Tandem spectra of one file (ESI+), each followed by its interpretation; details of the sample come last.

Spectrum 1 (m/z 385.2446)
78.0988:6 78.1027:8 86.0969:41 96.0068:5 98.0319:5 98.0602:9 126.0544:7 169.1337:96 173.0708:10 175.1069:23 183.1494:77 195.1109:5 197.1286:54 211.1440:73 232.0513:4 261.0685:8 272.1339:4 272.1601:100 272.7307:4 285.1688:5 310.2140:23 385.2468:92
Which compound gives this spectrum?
Ion C18H33N4O5+, likely [M+H]+ of C18H32N4O5; structure open. Class: Polypeptides. Observed at 234 s.
Chance of each structure for C18H32N4O5 [M+H]+: CCC(C)C(N)C(=O)N1CCCC1C(=O)NC(C(=O)NCC(=O)O)C(C)C (in silico) (0.07); CC(C)CC(N)C(=O)N1CCCC1C(=O)NC(C(=O)NCC(=O)O)C(C)C (in silico) (0.04); something else (0.89)
Annotated peaks: 385.2468 C18H33N4O5+ precursor; 310.2140 C16H28N3O3+ loss of C2H5NO2; 272.1601 C12H22N3O4+; 211.1440 C11H19N2O2+; 197.1286 C10H17N2O2+; 183.1494 C10H19N2O+; 173.0708 C10H9N2O+; 169.1337 C9H17N2O+; 126.0544 C6H8NO2+; 98.0602 C5H8NO+; 86.0969 C5H12N+

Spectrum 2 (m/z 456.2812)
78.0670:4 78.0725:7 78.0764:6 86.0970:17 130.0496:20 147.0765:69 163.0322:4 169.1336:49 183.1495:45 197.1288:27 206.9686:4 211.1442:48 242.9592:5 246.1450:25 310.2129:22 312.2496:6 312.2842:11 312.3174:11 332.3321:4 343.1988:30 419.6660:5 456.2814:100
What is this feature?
Ion C21H38N5O6+, likely [M+H]+ of C21H37N5O6; structure open. Observed at 219 s.
Chance of each structure for C21H37N5O6 [M+H]+: CCC(C)C(N)C(=O)N1CCCC1C(=O)NC(C(=O)NC(CCC(N)=O)C(=O)O)C(C)C (in silico) (0.06); CC(C)CC(N)C(=O)N1CCCC1C(=O)NC(C(=O)NC(CCC(N)=O)C(=O)O)C(C)C (in silico) (0.06); something else (0.88)
Annotated peaks: 456.2814 C21H38N5O6+ precursor; 343.1988 C15H27N4O5+; 310.2129 C16H28N3O3+; 246.1450 C10H20N3O4+; 211.1442 C11H19N2O2+; 197.1288 C10H17N2O2+; 183.1495 C10H19N2O+; 169.1336 C9H17N2O+; 147.0765 C5H11N2O3+; 130.0496 C5H8NO3+; 86.0970 C5H12N+

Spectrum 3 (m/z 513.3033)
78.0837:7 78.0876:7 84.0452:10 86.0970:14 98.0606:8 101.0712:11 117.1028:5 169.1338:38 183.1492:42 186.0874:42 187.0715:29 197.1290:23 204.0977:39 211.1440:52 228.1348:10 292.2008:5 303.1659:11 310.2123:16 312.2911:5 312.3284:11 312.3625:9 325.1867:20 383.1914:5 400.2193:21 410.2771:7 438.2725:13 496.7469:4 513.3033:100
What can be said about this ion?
Ion C23H41N6O7+, likely [M+H]+ of C23H40N6O7; structure open. Class: Polypeptides. Observed at 226 s.
Annotated peaks: 513.3033 C23H41N6O7+ precursor; 438.2725 C21H36N5O5+ loss of C2H5NO2; 410.2771 C20H36N5O4+; 400.2193 C17H30N5O6+; 383.1914 C17H27N4O6+; 325.1867 C15H25N4O4+; 312.2911 C19H38NO2+; 310.2123 C16H28N3O3+; 303.1659 C12H23N4O5+; 228.1348 C10H18N3O3+; 211.1440 C11H19N2O2+; 204.0977 C7H14N3O4+; 197.1290 C10H17N2O2+; 187.0715 C7H11N2O4+; 186.0874 C7H12N3O3+; 183.1492 C10H19N2O+; 169.1338 C9H17N2O+; 117.1028 C5H13N2O+; 101.0712 C4H9N2O+; 98.0606 C5H8NO+; 86.0970 C5H12N+; 84.0452 C4H6NO+

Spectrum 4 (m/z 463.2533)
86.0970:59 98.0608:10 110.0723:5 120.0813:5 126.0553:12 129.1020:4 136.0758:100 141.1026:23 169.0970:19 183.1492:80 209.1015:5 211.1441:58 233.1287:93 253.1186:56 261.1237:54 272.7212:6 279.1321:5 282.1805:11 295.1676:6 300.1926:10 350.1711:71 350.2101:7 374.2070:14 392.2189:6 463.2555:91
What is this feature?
Ion C23H35N4O6+, likely [M+H]+ of C23H34N4O6; structure open. Class: Polypeptides. Observed at 262 s.
Annotated peaks: 463.2555 C23H35N4O6+ precursor; 392.2189 C20H30N3O5+ loss of C3H5NO; 374.2070 C20H28N3O4+ loss of C3H7NO2; 350.1711 C17H24N3O5+; 300.1926 C14H26N3O4+; 295.1676 C15H23N2O4+; 282.1805 C14H24N3O3+; 279.1321 C9H19N4O6+; 261.1237 C14H17N2O3+; 253.1186 C12H17N2O4+; 233.1287 C13H17N2O2+; 211.1441 C11H19N2O2+; 209.1015 C8H17O6+; 183.1492 C10H19N2O+; 169.0970 C8H13N2O2+; 141.1026 C7H13N2O+; 136.0758 C8H10NO+; 129.1020 C6H13N2O+; 126.0553 C6H8NO2+; 120.0813 C8H10N+; 110.0723 C5H8N3+; 98.0608 C5H8NO+; 86.0970 C5H12N+

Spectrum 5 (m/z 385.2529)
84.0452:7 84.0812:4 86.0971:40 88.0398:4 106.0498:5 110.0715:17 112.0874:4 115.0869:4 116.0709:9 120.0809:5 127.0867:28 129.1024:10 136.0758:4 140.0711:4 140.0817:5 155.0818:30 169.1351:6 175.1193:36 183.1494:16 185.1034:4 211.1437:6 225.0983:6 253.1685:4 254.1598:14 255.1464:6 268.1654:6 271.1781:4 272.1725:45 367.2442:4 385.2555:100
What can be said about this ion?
Ion C17H33N6O4+, likely [M+H]+ of C17H32N6O4; structure open. Observed at 260 s.
Annotated peaks: 385.2555 C17H33N6O4+ precursor; 367.2442 C17H31N6O3+ loss of H2O; 272.1725 C11H22N5O3+; 271.1781 C12H23N4O3+; 268.1654 C13H22N3O3+; 255.1464 C11H19N4O3+; 225.0983 C9H13N4O3+; 211.1437 C11H19N2O2+; 185.1034 C7H13N4O2+; 183.1494 C10H19N2O+; 175.1193 C6H15N4O2+; 155.0818 C7H11N2O2+; 140.0817 C6H10N3O+; 140.0711 C7H10NO2+; 136.0758 C8H10NO+; 129.1024 C6H13N2O+; 127.0867 C6H11N2O+; 120.0809 C8H10N+; 116.0709 C5H10NO2+; 115.0869 C5H11N2O+; 112.0874 C5H10N3+; 110.0715 C5H8N3+; 106.0498 C3H8NO3+; 88.0398 C3H6NO2+; 86.0971 C5H12N+; 84.0812 C5H10N+; 84.0452 C4H6NO+

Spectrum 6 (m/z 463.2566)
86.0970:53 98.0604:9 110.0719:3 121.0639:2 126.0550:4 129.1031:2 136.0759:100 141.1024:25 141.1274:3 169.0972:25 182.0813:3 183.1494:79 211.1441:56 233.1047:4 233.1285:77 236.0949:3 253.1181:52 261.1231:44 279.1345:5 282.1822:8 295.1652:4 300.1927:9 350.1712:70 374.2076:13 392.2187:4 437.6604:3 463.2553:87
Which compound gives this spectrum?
Ion C23H35N4O6+, likely [M+H]+ of C23H34N4O6; structure open. Class: Polypeptides. Observed at 263 s.
Annotated peaks: 463.2553 C23H35N4O6+ precursor; 392.2187 C20H30N3O5+ loss of C3H5NO; 374.2076 C20H28N3O4+ loss of C3H7NO2; 350.1712 C17H24N3O5+; 300.1927 C14H26N3O4+; 295.1652 C15H23N2O4+; 282.1822 C14H24N3O3+; 279.1345 C14H19N2O4+; 261.1231 C14H17N2O3+; 253.1181 C12H17N2O4+; 233.1285 C13H17N2O2+; 233.1047 C11H13N4O2+; 211.1441 C11H19N2O2+; 183.1494 C10H19N2O+; 169.0972 C8H13N2O2+; 141.1024 C7H13N2O+; 136.0759 C8H10NO+; 126.0550 C6H8NO2+; 98.0604 C5H8NO+; 86.0970 C5H12N+

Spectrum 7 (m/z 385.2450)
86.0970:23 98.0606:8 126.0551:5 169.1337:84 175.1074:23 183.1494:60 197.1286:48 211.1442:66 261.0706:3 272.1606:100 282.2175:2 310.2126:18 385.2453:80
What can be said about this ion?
Ion C18H33N4O5+, likely [M+H]+ of C18H32N4O5; structure open. Class: Polypeptides. Observed at 239 s.
Chance of each structure for C18H32N4O5 [M+H]+: CCC(C)C(N)C(=O)N1CCCC1C(=O)NC(C(=O)NCC(=O)O)C(C)C (in silico) (0.07); CC(C)CC(N)C(=O)N1CCCC1C(=O)NC(C(=O)NCC(=O)O)C(C)C (in silico) (0.04); something else (0.89)
Annotated peaks: 385.2453 C18H33N4O5+ precursor; 310.2126 C16H28N3O3+ loss of C2H5NO2; 272.1606 C12H22N3O4+; 211.1442 C11H19N2O2+; 197.1286 C10H17N2O2+; 183.1494 C10H19N2O+; 175.1074 C7H15N2O3+; 169.1337 C9H17N2O+; 126.0551 C6H8NO2+; 98.0606 C5H8NO+; 86.0970 C5H12N+

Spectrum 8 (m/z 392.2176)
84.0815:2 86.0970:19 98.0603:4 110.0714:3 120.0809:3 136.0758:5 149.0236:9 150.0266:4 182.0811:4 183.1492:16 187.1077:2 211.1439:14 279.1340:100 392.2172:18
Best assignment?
Composition C20H30N3O5+; not identified further. May be an in-source fragment. Observed at 259 s.
Annotated peaks: 392.2172 C20H30N3O5+ precursor; 279.1340 C14H19N2O4+; 211.1439 C11H19N2O2+; 183.1492 C10H19N2O+; 149.0236 C8H5O3+; 136.0758 C8H10NO+; 98.0603 C5H8NO+; 86.0970 C5H12N+

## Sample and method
Organism or sample type: Escherichia coli
Mass spectrometer: Q Exactive
Study design: Benchmarking of a chelomics approach (post-column metal infusion to detect metal-binding compounds) against native metabolomics. Tested on E. coli Nissle culture extracts with domoic acid and on purified siderophore and domoic acid standards.
Material: culture extract
Method: chelomics
Strain: Nissle
Treatment: domoic acid
Title: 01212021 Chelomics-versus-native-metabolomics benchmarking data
